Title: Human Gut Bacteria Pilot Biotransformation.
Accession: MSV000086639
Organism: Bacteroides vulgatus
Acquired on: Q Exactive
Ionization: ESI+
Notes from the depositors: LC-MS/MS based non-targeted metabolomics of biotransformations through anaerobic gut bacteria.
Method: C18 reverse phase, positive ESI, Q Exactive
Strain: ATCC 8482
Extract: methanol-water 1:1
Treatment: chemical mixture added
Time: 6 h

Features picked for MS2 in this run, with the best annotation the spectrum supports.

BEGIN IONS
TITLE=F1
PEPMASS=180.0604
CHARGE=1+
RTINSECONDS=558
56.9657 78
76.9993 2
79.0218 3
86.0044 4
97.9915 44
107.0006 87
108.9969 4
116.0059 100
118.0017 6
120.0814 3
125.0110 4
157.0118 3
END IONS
No annotation.

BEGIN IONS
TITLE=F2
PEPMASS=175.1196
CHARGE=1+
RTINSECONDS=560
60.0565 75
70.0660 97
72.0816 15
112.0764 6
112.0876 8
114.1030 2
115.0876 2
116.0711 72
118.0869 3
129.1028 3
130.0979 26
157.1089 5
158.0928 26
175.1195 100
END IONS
[M+H]+, C6H14N4O2, N=C(N)NCCCC(N)C(=O)O, Arginine [level 2].
Peaks: 70.0660 C4H8N+; 72.0816 C4H10N+; 112.0876 C5H10N3+ loss of CH5NO2; 114.1030 C5H12N3+ loss of CH3NO2; 115.0876 C5H11N2O+ loss of CH4N2O; 116.0711 C5H10NO2+ loss of CH5N3; 130.0979 C5H12N3O+ loss of CH3NO; 157.1089 C6H13N4O+ loss of H2O; 158.0928 C6H12N3O2+ loss of NH3; 175.1195 precursor

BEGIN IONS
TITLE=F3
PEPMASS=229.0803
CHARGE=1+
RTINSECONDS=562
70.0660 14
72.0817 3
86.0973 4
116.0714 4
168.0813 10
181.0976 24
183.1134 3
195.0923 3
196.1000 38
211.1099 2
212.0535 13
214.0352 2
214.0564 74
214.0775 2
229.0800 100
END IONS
Likely formula C13H12N2S ([M+H]+, ion C13H13N2S+).
Peaks: 70.0660 C4H8N+; 168.0813 C12H10N+ loss of CH3NS; 195.0923 C13H11N2+ loss of H2S; 196.1000 C13H12N2+•; 212.0535 C13H10NS+ loss of NH3; 214.0564 C12H10N2S+•; 229.0800 precursor
Chance of each structure for C13H12N2S [M+H]+: 10-methyl-3-phenothiazinamine, CN1c2ccccc2Sc2cc(N)ccc21 (13%); 2-amino-5-methyl-4-(4-methylphenyl)thiophene-3-carbonitrile, Cc1ccc(-c2c(C)sc(N)c2C#N)cc1 (4%); 10-methylphenothiazin-1-amine, CN1c2ccccc2Sc2cccc(N)c21 (3%); not listed (80%)

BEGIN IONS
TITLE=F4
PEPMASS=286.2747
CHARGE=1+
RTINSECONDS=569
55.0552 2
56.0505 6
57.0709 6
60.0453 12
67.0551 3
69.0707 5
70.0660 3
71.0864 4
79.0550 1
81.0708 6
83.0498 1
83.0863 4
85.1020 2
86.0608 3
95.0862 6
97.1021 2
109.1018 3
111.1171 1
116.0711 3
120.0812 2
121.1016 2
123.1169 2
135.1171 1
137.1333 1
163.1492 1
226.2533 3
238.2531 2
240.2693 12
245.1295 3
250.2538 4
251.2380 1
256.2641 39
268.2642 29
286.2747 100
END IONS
The ion is C17H36NO2+.
Peaks: 55.0552 C4H7+; 56.0505 C3H6N+; 57.0709 C4H9+; 60.0453 C2H6NO+; 67.0551 C5H7+; 69.0707 C5H9+; 70.0660 C4H8N+; 71.0864 C5H11+; 81.0708 C6H9+; 83.0863 C6H11+; 85.1020 C6H13+; 86.0608 C4H8NO+; 95.0862 C7H11+; 97.1021 C7H13+; 109.1018 C8H13+; 116.0711 C5H10NO2+; 226.2533 C15H32N+ loss of C2H4O2; 240.2693 C16H34N+ loss of CH2O2; 250.2538 C17H32N+ loss of 2 H2O; 256.2641 C16H34NO+ loss of CH2O; 268.2642 C17H34NO+ loss of H2O; 286.2747 precursor

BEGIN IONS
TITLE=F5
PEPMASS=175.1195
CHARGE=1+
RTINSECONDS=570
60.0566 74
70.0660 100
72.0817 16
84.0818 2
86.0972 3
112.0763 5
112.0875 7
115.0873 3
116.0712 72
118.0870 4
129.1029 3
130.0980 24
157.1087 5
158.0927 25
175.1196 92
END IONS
Level 2: Arginine | C6H14N4O2 | [M+H]+ | N=C(N)NCCCC(N)C(=O)O.
Peaks: 70.0660 C4H8N+; 72.0817 C4H10N+; 112.0875 C5H10N3+ loss of CH5NO2; 115.0873 C5H11N2O+ loss of CH4N2O; 116.0712 C5H10NO2+ loss of CH5N3; 130.0980 C5H12N3O+ loss of CH3NO; 157.1087 C6H13N4O+ loss of H2O; 158.0927 C6H12N3O2+ loss of NH3; 175.1196 precursor

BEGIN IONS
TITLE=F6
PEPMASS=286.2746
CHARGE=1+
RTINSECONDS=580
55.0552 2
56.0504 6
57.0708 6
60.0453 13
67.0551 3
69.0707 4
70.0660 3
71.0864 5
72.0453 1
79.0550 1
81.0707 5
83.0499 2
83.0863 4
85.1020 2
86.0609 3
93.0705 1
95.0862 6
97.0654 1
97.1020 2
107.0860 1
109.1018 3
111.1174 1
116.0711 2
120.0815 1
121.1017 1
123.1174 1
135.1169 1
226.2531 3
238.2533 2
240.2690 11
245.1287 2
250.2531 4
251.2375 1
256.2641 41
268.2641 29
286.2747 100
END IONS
The ion is C17H36NO2+.
Peaks: 55.0552 C4H7+; 56.0504 C3H6N+; 57.0708 C4H9+; 60.0453 C2H6NO+; 67.0551 C5H7+; 69.0707 C5H9+; 70.0660 C4H8N+; 71.0864 C5H11+; 81.0707 C6H9+; 83.0863 C6H11+; 85.1020 C6H13+; 86.0609 C4H8NO+; 95.0862 C7H11+; 97.1020 C7H13+; 109.1018 C8H13+; 226.2531 C15H32N+ loss of C2H4O2; 238.2533 C16H32N+ loss of CH4O2; 240.2690 C16H34N+ loss of CH2O2; 250.2531 C17H32N+ loss of 2 H2O; 256.2641 C16H34NO+ loss of CH2O; 268.2641 C17H34NO+ loss of H2O; 286.2747 precursor

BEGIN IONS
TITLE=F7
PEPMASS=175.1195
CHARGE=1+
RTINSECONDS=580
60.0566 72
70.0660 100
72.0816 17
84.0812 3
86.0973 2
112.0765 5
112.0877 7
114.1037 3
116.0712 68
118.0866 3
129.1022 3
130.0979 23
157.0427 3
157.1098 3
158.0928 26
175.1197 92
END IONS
Neutral formula C6H14N4O2 ([M+H]+); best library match Arginine, SMILES N=C(N)NCCCC(N)C(=O)O. No standard was run, so an isomer is possible.
Peaks: 70.0660 C4H8N+; 72.0816 C4H10N+; 112.0877 C5H10N3+ loss of CH5NO2; 114.1037 C5H12N3+ loss of CH3NO2; 116.0712 C5H10NO2+ loss of CH5N3; 130.0979 C5H12N3O+ loss of CH3NO; 157.1098 C6H13N4O+ loss of H2O; 158.0928 C6H12N3O2+ loss of NH3; 175.1197 precursor

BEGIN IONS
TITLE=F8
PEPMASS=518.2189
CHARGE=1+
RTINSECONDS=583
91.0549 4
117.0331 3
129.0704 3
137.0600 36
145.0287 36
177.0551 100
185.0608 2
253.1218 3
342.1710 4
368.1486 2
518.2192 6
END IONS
No annotation.

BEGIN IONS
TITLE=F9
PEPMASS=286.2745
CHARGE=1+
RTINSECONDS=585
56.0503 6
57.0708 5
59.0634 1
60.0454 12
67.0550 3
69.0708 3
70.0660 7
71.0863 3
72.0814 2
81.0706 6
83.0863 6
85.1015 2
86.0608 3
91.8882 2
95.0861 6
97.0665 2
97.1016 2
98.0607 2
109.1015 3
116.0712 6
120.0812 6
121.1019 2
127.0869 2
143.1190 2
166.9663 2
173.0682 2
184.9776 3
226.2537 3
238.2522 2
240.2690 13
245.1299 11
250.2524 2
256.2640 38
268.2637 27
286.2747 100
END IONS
The ion is C17H36NO2+.
Peaks: 56.0503 C3H6N+; 57.0708 C4H9+; 60.0454 C2H6NO+; 67.0550 C5H7+; 69.0708 C5H9+; 70.0660 C4H8N+; 71.0863 C5H11+; 72.0814 C4H10N+; 81.0706 C6H9+; 83.0863 C6H11+; 85.1015 C6H13+; 86.0608 C4H8NO+; 95.0861 C7H11+; 97.1016 C7H13+; 98.0607 C5H8NO+; 109.1015 C8H13+; 116.0712 C5H10NO2+; 121.1019 C9H13+; 226.2537 C15H32N+ loss of C2H4O2; 240.2690 C16H34N+ loss of CH2O2; 256.2640 C16H34NO+ loss of CH2O; 268.2637 C17H34NO+ loss of H2O; 286.2747 precursor

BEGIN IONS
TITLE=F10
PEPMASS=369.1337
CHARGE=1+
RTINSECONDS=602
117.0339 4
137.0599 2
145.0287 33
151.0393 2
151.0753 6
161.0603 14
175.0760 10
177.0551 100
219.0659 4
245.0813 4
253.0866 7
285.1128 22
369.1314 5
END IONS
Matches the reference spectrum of curcumin. Formula C21H20O6, ion [M+H]+, structure COc1cc(C=CC(=O)CC(=O)C=Cc2ccc(O)c(OC)c2)ccc1O. Alternative with the same formula: COc1cc(C=CC(=O)C=C(O)C=Cc2ccc(O)c(OC)c2)ccc1O.
Peaks: 117.0339 C8H5O+; 137.0599 C8H9O2+; 145.0287 C9H5O2+; 151.0393 C8H7O3+; 151.0753 C9H11O2+; 161.0603 C10H9O2+; 175.0760 C11H11O2+; 177.0551 C10H9O3+; 219.0659 C12H11O4+; 245.0813 C14H13O4+; 253.0866 C16H13O3+; 285.1128 C17H17O4+ loss of C4H4O2; 369.1314 precursor

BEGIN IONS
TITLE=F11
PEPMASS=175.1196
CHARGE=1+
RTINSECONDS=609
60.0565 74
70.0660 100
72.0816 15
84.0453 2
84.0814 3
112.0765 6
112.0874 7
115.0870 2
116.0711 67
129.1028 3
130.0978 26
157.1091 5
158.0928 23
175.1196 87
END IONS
Neutral formula C6H14N4O2 ([M+H]+); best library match Arginine, SMILES C(=O)(O)C(N)CCCNC(=N)N.
Peaks: 70.0660 C4H8N+; 72.0816 C4H10N+; 112.0874 C5H10N3+ loss of CH5NO2; 115.0870 C5H11N2O+ loss of CH4N2O; 116.0711 C5H10NO2+ loss of CH5N3; 130.0978 C5H12N3O+ loss of CH3NO; 157.1091 C6H13N4O+ loss of H2O; 158.0928 C6H12N3O2+ loss of NH3; 175.1196 precursor

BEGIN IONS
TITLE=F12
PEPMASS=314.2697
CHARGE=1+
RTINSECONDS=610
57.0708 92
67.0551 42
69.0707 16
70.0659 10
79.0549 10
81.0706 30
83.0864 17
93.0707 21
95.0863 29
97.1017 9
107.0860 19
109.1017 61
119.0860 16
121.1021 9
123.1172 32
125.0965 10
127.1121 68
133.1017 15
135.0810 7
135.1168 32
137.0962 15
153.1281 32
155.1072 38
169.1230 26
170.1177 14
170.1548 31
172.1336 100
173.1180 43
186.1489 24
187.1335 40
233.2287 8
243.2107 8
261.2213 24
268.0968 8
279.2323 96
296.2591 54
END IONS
The ion is C18H36NO3+.
Peaks: 57.0708 C4H9+; 67.0551 C5H7+; 69.0707 C5H9+; 79.0549 C6H7+; 81.0706 C6H9+; 83.0864 C6H11+; 93.0707 C7H9+; 95.0863 C7H11+; 97.1017 C7H13+; 107.0860 C8H11+; 109.1017 C8H13+; 119.0860 C9H11+; 121.1021 C9H13+; 123.1172 C9H15+; 125.0965 C8H13O+; 127.1121 C8H15O+; 133.1017 C10H13+; 135.0810 C9H11O+; 135.1168 C10H15+; 137.0962 C9H13O+; 153.1281 C10H17O+; 155.1072 C9H15O2+; 169.1230 C10H17O2+; 170.1177 C9H16NO2+; 170.1548 C10H20NO+; 172.1336 C9H18NO2+; 173.1180 C9H17O3+; 186.1489 C10H20NO2+; 187.1335 C10H19O3+; 243.2107 C18H27+ loss of H9NO3; 261.2213 C18H29O+ loss of 2 H2O + NH3; 279.2323 C18H31O2+ loss of H2O + NH3; 296.2591 C18H34NO2+ loss of H2O

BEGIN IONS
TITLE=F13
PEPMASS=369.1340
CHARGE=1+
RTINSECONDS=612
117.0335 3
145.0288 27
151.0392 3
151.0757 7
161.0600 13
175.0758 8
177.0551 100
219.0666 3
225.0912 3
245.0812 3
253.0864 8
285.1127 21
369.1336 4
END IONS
[M+H]+, C21H20O6, COc1cc(C=CC(=O)CC(=O)C=Cc2ccc(O)c(OC)c2)ccc1O, curcumin [level 2] The spectrum does not separate it from COc1cc(C=CC(=O)C=C(O)C=Cc2ccc(O)c(OC)c2)ccc1O.
Peaks: 117.0335 C8H5O+; 145.0288 C9H5O2+; 151.0392 C8H7O3+; 151.0757 C9H11O2+; 161.0600 C10H9O2+; 175.0758 C11H11O2+; 177.0551 C10H9O3+; 219.0666 C12H11O4+; 225.0912 C15H13O2+; 245.0812 C14H13O4+; 253.0864 C16H13O3+; 285.1127 C17H17O4+ loss of C4H4O2; 369.1336 precursor

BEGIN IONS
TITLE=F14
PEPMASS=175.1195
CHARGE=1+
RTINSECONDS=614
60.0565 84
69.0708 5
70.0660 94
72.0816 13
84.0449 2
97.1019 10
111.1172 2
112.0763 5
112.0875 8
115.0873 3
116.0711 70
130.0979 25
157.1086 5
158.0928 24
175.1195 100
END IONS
Putatively Arginine (C6H14N4O2, [M+H]+): N=C(N)NCCCC(N)C(=O)O.
Peaks: 70.0660 C4H8N+; 72.0816 C4H10N+; 112.0875 C5H10N3+ loss of CH5NO2; 115.0873 C5H11N2O+ loss of CH4N2O; 116.0711 C5H10NO2+ loss of CH5N3; 130.0979 C5H12N3O+ loss of CH3NO; 157.1086 C6H13N4O+ loss of H2O; 158.0928 C6H12N3O2+ loss of NH3; 175.1195 precursor

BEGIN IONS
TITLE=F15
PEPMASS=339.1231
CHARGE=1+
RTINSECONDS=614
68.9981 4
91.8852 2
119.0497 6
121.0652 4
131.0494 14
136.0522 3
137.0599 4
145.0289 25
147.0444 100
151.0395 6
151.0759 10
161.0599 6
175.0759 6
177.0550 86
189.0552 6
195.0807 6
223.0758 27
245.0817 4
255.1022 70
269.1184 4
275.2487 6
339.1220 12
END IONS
[M+H]+ of Demethoxycurcumin (C20H18O5); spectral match. COc1cc(C=CC(=O)CC(=O)C=Cc2ccc(O)cc2)ccc1O.
Peaks: 68.9981 C3HO2+; 119.0497 C8H7O+; 121.0652 C8H9O+; 131.0494 C9H7O+; 137.0599 C8H9O2+; 145.0289 C9H5O2+; 147.0444 C9H7O2+ coumaroyl acylium; 151.0395 C8H7O3+; 151.0759 C9H11O2+; 161.0599 C10H9O2+; 175.0759 C11H11O2+; 177.0550 C10H9O3+ feruloyl acylium; 189.0552 C11H9O3+; 195.0807 C14H11O+; 223.0758 C15H11O2+; 255.1022 C16H15O3+ loss of C4H4O2; 269.1184 C17H17O3+ loss of C3H2O2; 339.1220 precursor

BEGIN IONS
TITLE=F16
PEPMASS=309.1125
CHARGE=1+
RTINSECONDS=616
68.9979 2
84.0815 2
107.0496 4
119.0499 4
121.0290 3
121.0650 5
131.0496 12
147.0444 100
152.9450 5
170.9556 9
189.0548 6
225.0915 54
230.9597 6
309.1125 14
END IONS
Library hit: Bisdemethoxycurcumin; C19H16O4; [M+H]+; Oc1ccc(C=CC(=O)CC(=O)C=Cc2ccc(O)cc2)cc1. Could also be 5-hydroxy-1,7-bis(4-hydroxyphenyl)hepta-1,4,6-trien-3-one (O=C(C=Cc1ccc(O)cc1)C=C(O)C=Cc1ccc(O)cc1).
Peaks: 68.9979 C3HO2+; 107.0496 C7H7O+; 119.0499 C8H7O+; 121.0290 C7H5O2+; 121.0650 C8H9O+; 131.0496 C9H7O+; 147.0444 C9H7O2+; 189.0548 C11H9O3+; 225.0915 C15H13O2+ loss of C4H4O2; 309.1125 precursor

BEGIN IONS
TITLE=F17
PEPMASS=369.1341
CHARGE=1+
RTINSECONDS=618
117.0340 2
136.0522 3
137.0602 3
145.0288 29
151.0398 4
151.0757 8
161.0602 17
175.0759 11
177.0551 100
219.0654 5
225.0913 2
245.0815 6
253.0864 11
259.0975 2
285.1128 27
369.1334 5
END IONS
Level 2: curcumin | C21H20O6 | [M+H]+ | COc1cc(C=CC(=O)CC(=O)C=Cc2ccc(O)c(OC)c2)ccc1O Alternative with the same formula: COc1cc(C=CC(=O)C=C(O)C=Cc2ccc(O)c(OC)c2)ccc1O.
Peaks: 117.0340 C8H5O+; 137.0602 C8H9O2+; 145.0288 C9H5O2+; 151.0398 C8H7O3+; 151.0757 C9H11O2+; 161.0602 C10H9O2+; 175.0759 C11H11O2+; 177.0551 C10H9O3+; 219.0654 C12H11O4+; 225.0913 C15H13O2+; 245.0815 C14H13O4+; 253.0864 C16H13O3+; 259.0975 C15H15O4+; 285.1128 C17H17O4+ loss of C4H4O2; 369.1334 precursor

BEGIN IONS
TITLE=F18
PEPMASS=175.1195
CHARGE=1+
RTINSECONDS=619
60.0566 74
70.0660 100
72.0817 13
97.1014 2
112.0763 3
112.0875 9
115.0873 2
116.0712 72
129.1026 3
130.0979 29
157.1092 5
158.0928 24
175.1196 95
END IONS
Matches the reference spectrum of Arginine. Formula C6H14N4O2, ion [M+H]+, structure N=C(N)NCCCC(N)C(=O)O.
Peaks: 70.0660 C4H8N+; 72.0817 C4H10N+; 112.0875 C5H10N3+ loss of CH5NO2; 115.0873 C5H11N2O+ loss of CH4N2O; 116.0712 C5H10NO2+ loss of CH5N3; 130.0979 C5H12N3O+ loss of CH3NO; 157.1092 C6H13N4O+ loss of H2O; 158.0928 C6H12N3O2+ loss of NH3; 175.1196 precursor
